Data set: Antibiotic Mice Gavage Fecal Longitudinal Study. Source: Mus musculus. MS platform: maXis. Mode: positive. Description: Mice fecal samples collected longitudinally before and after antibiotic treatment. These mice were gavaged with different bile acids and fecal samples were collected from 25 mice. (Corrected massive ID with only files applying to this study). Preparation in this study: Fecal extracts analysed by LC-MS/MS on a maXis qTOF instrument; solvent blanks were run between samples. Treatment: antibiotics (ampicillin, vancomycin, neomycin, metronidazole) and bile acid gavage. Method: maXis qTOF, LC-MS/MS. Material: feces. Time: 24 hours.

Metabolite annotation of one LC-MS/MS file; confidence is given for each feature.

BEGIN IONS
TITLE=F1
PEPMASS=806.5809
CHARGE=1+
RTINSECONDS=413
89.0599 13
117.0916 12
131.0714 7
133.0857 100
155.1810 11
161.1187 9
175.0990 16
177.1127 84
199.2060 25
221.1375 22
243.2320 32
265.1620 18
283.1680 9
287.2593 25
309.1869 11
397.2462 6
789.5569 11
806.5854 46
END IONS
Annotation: C39H84NO15+; most likely C39H80O15 as [M+NH4]+. No structure assigned. Likely class: Organooxygen compounds. Estimated probability 0.94.
Chance of each structure for C39H80O15 [M+NH4]+: CCCCCCCCCCCOCCOCCOCCOCCOCCOCCOCCOCCOCCOCCOCCOCCOCCOCCO, p=0.46; CCCCCCCCC(C)COCCOCCOCCOCCOCCOCCOCCOCCOCCOCCOCCOCCOCCOCCO (in silico), p=0.03; something else, p=0.51
Peak formulas, by exact mass: m/z 806.5854 C39H84NO15+ precursor; m/z 789.5569 C39H81O15+ (loss of NH3); m/z 287.2593 C17H35O3+; m/z 283.1680 C19H23O2+; m/z 243.2320 C15H31O2+; m/z 221.1375 C10H21O5+; m/z 199.2060 C13H27O+; m/z 177.1127 C8H17O4+; m/z 175.0990 C11H13NO+•; m/z 133.0857 C6H13O3+; m/z 117.0916 C6H13O2+; m/z 89.0599 C4H9O2+

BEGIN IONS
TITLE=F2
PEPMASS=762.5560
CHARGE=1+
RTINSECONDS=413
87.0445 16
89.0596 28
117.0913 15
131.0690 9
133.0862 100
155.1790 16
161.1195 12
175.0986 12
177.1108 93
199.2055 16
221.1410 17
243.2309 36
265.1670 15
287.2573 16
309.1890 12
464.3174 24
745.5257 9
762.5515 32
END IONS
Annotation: C37H80NO14+; most likely C37H76O14 as [M+NH4]+. No structure assigned. Likely class: Organooxygen compounds. Estimated probability 0.92.
Chance of each structure for C37H76O14 [M+NH4]+: CCCCCCCCCCCOCCOCCOCCOCCOCCOCCOCCOCCOCCOCCOCCOCCOCCO, p=0.50; something else, p=0.50
Peak formulas, by exact mass: m/z 762.5515 C37H80NO14+ precursor; m/z 309.1890 C14H29O7+; m/z 287.2573 C17H35O3+; m/z 265.1670 C15H23NO3+•; m/z 243.2309 C15H31O2+; m/z 221.1410 C13H19NO2+•; m/z 199.2055 C13H27O+; m/z 175.0986 C11H13NO+•; m/z 161.1195 C11H15N+•; m/z 155.1790 C11H23+; m/z 133.0862 C6H13O3+; m/z 117.0913 C6H13O2+; m/z 89.0596 C4H9O2+; m/z 87.0445 C4H7O2+

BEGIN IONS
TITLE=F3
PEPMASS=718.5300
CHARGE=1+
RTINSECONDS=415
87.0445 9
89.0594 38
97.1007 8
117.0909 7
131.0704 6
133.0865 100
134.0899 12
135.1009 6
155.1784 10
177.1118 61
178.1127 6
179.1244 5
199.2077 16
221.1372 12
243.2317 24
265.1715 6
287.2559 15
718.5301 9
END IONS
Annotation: C35H76NO13+; most likely C35H72O13 as [M+NH4]+. No structure assigned. Likely class: Organooxygen compounds. Estimated probability 0.95.
Chance of each structure for C35H72O13 [M+NH4]+: CCCCCCCCCCCOCCOCCOCCOCCOCCOCCOCCOCCOCCOCCOCCOCCO, p=0.43; something else, p=0.57
Peak formulas, by exact mass: m/z 718.5301 C35H76NO13+ precursor; m/z 243.2317 C15H31O2+; m/z 221.1372 C10H21O5+; m/z 177.1118 C8H17O4+; m/z 155.1784 C11H23+; m/z 135.1009 C6H15O3+; m/z 133.0865 C6H13O3+; m/z 131.0704 C6H11O3+; m/z 117.0909 C6H13O2+; m/z 97.1007 C7H13+; m/z 89.0594 C4H9O2+; m/z 87.0445 C4H7O2+

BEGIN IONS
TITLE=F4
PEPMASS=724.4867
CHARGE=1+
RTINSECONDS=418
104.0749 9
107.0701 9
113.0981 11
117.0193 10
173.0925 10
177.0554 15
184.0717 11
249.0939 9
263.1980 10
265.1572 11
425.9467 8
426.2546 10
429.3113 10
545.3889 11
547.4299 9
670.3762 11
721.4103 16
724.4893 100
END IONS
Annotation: Level 3: PC 32:5 | C40H70NO8P | [M+H]+. Only the total of carbons and double bonds is known.
Peak formulas, by exact mass: m/z 724.4893 C40H71NO8P+ precursor; m/z 429.3113 C24H46O4P+; m/z 426.2546 C23H39O5P+•; m/z 177.0554 C10H9O3+; m/z 107.0701 C4H11O3+

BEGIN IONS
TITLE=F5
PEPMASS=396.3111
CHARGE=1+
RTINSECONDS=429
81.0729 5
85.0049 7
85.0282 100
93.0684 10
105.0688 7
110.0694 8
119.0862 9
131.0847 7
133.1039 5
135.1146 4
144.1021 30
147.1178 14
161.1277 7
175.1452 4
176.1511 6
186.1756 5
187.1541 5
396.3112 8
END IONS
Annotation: The ion is C23H42NO4+. Likely class: Fatty Acyls. Estimated probability 1.00.
Peak formulas, by exact mass: m/z 396.3112 C23H42NO4+ precursor; m/z 144.1021 C7H14NO2+; m/z 131.0847 C10H11+; m/z 119.0862 C9H11+; m/z 85.0282 C4H5O2+

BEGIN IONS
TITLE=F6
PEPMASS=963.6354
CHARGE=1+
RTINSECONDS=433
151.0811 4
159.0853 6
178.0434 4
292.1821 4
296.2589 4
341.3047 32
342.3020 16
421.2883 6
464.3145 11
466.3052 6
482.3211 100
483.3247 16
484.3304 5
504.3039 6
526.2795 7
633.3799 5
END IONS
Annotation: The ion is C46H97N2O14P2+. Likely class: Glycerophospholipids. Estimated probability 0.95.
Peak formulas, by exact mass: m/z 342.3020 C20H40NO3+; m/z 341.3047 C21H41O3+; m/z 296.2589 C18H34NO2+

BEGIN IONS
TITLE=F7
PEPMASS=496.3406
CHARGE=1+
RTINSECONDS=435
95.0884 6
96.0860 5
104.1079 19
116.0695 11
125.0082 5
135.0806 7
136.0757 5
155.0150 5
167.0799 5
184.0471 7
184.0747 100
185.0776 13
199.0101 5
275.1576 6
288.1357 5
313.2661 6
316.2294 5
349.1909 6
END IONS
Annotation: [M+H]+ of LPC 16:0, C24H50NO7P (rule-based lipid annotation). The spectrum gives chain length, not branching or attachment site.
Peak formulas, by exact mass: m/z 184.0747 C12H10NO+; m/z 136.0757 C8H10NO+; m/z 135.0806 C9H11O+; m/z 104.1079 C5H14NO+

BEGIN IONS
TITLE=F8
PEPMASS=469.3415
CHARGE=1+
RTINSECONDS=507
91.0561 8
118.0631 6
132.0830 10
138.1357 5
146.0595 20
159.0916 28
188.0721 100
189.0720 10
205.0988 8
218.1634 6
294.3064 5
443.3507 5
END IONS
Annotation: [M+H]+ of FA 18:1 amide of tryptophan, C29H44N2O3; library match, given at the level the spectrum supports. Class: N-acyl amide.
Peak formulas, by exact mass: m/z 159.0916 C10H11N2+; m/z 146.0595 C9H8NO+

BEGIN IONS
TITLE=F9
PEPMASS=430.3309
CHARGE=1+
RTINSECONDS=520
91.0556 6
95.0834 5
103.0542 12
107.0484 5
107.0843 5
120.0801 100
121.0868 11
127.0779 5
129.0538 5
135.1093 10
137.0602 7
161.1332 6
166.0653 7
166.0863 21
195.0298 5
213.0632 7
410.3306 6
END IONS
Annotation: C27H44NO3+; most likely C27H43NO3 as [M+H]+. No structure assigned. Likely class: Carboxylic acids and derivatives. Estimated probability 0.94.
Peak formulas, by exact mass: m/z 166.0863 C9H12NO2+; m/z 166.0653 C12H8N+; m/z 161.1332 C12H17+; m/z 137.0602 C8H9O2+; m/z 129.0538 C6H9O3+; m/z 121.0868 C5H13O3+; m/z 120.0801 C8H10N+; m/z 107.0484 C7H7O+; m/z 103.0542 C8H7+

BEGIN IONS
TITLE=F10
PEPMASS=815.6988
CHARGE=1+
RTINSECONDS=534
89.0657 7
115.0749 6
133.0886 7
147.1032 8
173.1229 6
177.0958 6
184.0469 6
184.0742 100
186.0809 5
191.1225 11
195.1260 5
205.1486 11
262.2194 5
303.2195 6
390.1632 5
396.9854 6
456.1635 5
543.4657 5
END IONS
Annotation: sphingomyelin; SM 42:1;O2; C47H95N2O6P; [M+H]+. Sum composition; the individual chains are not resolved.
Peak formulas, by exact mass: m/z 543.4657 C31H64N2O3P+; m/z 184.0742 C5H15NO4P+; m/z 115.0749 C6H11O2+
